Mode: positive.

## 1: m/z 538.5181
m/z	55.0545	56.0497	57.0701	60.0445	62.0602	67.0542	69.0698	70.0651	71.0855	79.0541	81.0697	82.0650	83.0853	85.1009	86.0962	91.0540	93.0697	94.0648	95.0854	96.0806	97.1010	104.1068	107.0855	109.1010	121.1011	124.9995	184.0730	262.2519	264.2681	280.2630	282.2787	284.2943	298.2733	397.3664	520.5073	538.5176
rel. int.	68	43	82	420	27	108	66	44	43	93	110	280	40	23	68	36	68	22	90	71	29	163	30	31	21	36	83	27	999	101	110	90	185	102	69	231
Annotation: Cer 18:1;O2/16:0, C34H67NO3, [M+H]+; ceramide by its class-specific fragments. RT = 3.4 min

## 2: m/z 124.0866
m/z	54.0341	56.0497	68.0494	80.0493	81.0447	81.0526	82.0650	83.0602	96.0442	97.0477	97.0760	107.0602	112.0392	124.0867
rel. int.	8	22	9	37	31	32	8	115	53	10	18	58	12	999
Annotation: Composition C6H10N3+; not identified further. (p = 1.00). RT = 3.5 min

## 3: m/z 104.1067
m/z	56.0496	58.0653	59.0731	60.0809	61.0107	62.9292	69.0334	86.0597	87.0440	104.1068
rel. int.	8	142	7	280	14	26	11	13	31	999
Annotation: Composition C5H14NO+; not identified further. Likely class: Organonitrogen compounds. May be an in-source fragment. (p = 1.00). RT = 3.5 min

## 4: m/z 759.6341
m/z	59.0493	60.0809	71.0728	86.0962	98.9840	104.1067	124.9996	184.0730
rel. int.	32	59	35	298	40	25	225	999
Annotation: Level 3: SM 38:1;O2 | C43H87N2O6P | [M+H]+. RT = 3.5 min

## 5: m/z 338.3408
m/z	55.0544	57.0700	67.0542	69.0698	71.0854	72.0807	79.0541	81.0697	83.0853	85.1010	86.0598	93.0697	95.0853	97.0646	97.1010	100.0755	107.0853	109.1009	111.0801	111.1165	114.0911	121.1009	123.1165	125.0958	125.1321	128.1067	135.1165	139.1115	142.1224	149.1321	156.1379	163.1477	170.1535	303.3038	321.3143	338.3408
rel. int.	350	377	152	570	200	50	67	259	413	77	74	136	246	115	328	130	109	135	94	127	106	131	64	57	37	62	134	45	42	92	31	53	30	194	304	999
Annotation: Peaks explained: 83.0853 C6H11+, 69.0698 C5H9+. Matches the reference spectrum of FA 22:1 amide: C22H43NO, ion [M+H]+. Belongs to fatty acid amide. RT = 3.5 min

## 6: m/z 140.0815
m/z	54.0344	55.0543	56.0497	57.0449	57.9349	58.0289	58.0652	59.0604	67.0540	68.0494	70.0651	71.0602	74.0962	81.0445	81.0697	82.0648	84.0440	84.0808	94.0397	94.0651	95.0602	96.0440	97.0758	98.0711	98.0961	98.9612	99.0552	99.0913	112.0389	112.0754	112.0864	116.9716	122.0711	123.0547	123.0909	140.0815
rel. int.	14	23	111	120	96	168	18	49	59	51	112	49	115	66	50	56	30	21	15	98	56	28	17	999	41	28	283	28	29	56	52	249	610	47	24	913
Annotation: Peaks explained: 122.0711 C6H8N3+, 99.0552 C4H7N2O+, 98.0711 C4H8N3+. Likely formula C6H9N3O ([M+H]+, ion C6H10N3O+). (p = 0.84). RT = 3.5 min

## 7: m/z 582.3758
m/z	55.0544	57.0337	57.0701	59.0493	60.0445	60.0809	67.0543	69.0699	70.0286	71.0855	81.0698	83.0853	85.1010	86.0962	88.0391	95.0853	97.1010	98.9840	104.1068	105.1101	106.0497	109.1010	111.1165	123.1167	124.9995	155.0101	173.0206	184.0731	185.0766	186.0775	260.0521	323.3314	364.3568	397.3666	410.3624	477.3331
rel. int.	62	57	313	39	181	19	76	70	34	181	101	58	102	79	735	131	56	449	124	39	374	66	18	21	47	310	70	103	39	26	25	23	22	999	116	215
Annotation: [M+H]+ of LPS 22:0, C28H56NO9P. (p = 0.95). RT = 3.5 min

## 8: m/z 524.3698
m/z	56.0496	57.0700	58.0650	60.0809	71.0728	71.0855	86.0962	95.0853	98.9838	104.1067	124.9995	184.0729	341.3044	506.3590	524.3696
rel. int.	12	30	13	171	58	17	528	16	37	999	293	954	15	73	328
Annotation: Level 3: LPC 18:0 | C26H54NO7P | [M+H]+. RT = 3.5 min

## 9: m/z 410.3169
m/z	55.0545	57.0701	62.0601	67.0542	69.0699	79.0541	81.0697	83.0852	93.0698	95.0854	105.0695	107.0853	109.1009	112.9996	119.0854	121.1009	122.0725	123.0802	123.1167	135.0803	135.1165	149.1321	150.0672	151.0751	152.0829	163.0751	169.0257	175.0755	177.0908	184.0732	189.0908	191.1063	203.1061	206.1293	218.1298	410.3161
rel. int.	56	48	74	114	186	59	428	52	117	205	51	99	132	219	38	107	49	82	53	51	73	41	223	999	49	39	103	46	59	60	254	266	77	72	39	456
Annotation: Precursor ion composition C28H42O2+; no structure assigned. RT = 3.5 min

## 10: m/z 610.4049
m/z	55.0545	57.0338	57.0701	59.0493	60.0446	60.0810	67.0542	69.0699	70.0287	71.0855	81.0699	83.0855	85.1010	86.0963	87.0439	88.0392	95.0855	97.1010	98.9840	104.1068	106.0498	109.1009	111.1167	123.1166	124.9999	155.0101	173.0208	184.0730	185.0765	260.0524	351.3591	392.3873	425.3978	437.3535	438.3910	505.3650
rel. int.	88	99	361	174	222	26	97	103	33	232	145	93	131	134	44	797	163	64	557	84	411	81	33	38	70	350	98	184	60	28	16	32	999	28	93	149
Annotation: [M+H]+ of LPS 24:0, C30H60NO9P. (p = 0.94). RT = 3.5 min

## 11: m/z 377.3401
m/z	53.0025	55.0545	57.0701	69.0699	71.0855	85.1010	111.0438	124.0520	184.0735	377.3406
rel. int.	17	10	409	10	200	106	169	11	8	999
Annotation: Composition C25H45O2+; not identified further. Likely class: Phenols. (p = 1.00). RT = 3.6 min

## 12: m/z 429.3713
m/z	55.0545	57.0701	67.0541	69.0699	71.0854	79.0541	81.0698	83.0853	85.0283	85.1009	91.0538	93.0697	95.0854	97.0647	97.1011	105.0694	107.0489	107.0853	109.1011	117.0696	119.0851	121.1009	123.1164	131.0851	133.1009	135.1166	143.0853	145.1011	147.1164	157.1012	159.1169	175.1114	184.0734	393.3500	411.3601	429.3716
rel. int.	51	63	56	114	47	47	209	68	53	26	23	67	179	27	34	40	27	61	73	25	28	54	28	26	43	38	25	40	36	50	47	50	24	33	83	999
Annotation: Likely formula C29H48O2 ([M+H]+, ion C29H49O2+). Likely class: Steroids and steroid derivatives. (p = 0.95). RT = 3.6 min.
Structure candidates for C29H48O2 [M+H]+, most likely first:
  CCC(CCC(C)C1CCC2C3C(=O)C=C4CC(O)CCC4(C)C3CCC12C)C(C)C 46%
  Stigmastane-3,6-dione, CCC(CCC(C)C1CCC2C3CC(=O)C4CC(=O)CCC4(C)C3CCC12C)C(C)C 8%
  CCC(CCC(C)C1CCC2C3C(C=O)=C4CC(O)CCC4(C)C3CCC12C)C(C)C 4%
  CCC(CCC(C)C1CCC2C3C(=O)C(=O)C4CCCCC4(C)C3CCC12C)C(C)C 3%
  other 39%

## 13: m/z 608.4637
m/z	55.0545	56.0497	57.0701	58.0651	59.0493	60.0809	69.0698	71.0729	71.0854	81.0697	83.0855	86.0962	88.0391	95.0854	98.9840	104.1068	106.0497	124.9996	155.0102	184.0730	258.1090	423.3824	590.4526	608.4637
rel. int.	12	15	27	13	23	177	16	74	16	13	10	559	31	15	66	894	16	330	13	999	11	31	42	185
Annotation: Level 3: LPC 24:0 | C32H66NO7P | [M+H]+. RT = 3.6 min

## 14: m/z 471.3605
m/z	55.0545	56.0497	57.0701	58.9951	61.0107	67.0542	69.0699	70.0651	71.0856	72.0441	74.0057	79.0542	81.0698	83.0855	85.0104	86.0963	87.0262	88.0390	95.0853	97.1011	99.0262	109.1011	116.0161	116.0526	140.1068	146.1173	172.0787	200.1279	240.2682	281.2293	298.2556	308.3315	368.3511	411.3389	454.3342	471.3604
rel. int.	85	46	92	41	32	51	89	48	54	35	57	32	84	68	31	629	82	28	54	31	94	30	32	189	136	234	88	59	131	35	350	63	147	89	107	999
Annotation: Fragments: 298.2556 C18H36NS+, 146.1173 C7H16NO2+, 116.0526 C5H10NS+, 86.0963 C5H12N+. Best ion formula, uncertain: C26H51N2O3S+. (p = 0.66). RT = 3.6 min.
Structure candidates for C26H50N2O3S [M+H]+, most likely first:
  CCCCCCCCCCCCCCCC1NC(C(=O)NC(CC(C)C)C(=O)OC)CS1 (in silico) 12%
  other 88%

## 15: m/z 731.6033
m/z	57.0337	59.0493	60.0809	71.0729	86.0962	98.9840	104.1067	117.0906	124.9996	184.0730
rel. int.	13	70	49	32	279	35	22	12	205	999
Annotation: sphingomyelin; SM 36:1;O2; C41H83N2O6P; [M+H]+. Sum composition; the individual chains are not resolved. RT = 3.6 min

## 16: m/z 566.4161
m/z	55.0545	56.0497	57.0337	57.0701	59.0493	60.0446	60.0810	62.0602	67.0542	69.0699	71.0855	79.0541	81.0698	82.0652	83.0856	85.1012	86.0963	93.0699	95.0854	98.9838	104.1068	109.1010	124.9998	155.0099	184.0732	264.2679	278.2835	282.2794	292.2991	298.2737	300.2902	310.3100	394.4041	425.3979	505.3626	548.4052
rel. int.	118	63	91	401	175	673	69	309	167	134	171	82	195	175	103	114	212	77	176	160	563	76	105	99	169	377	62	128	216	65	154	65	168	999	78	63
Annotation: Main product ions: 425.3979 C27H53O3+, 60.0446 C2H6NO+. Composition C29H61NO7P+; not identified further. Likely class: Glycerophospholipids. (p = 0.99). RT = 3.6 min

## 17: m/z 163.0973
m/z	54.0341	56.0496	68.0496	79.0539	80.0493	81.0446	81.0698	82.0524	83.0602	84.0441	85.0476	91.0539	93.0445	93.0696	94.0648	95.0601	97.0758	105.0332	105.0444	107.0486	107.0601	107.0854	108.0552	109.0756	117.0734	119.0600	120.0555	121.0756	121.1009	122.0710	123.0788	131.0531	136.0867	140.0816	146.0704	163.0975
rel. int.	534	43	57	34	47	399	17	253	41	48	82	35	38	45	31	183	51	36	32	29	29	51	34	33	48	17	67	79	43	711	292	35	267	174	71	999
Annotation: Assigned ions: 122.0710 C6H8N3+, 81.0446 C4H5N2+, 54.0341 C3H4N+. Composition C8H11N4+; not identified further. (p = 1.00). RT = 3.7 min

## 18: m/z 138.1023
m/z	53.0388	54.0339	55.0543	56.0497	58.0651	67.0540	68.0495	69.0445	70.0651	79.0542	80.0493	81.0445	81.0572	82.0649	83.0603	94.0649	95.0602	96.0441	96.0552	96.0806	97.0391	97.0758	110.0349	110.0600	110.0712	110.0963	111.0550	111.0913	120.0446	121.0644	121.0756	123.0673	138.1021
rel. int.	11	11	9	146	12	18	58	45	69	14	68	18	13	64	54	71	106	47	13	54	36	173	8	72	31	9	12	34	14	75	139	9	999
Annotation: Composition C7H12N3+; not identified further. (p = 1.00). RT = 3.7 min

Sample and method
Organism: Mus musculus
Mass spectrometer: Q Exactive
Sample metadata: stomach position: middle; health: uninfected; material: stomach tissue; method: C8 reverse phase, positive ESI, Q Exactive Plus, ddMS2; time: 12 days
Study: Mice GIMap Stomach Positive
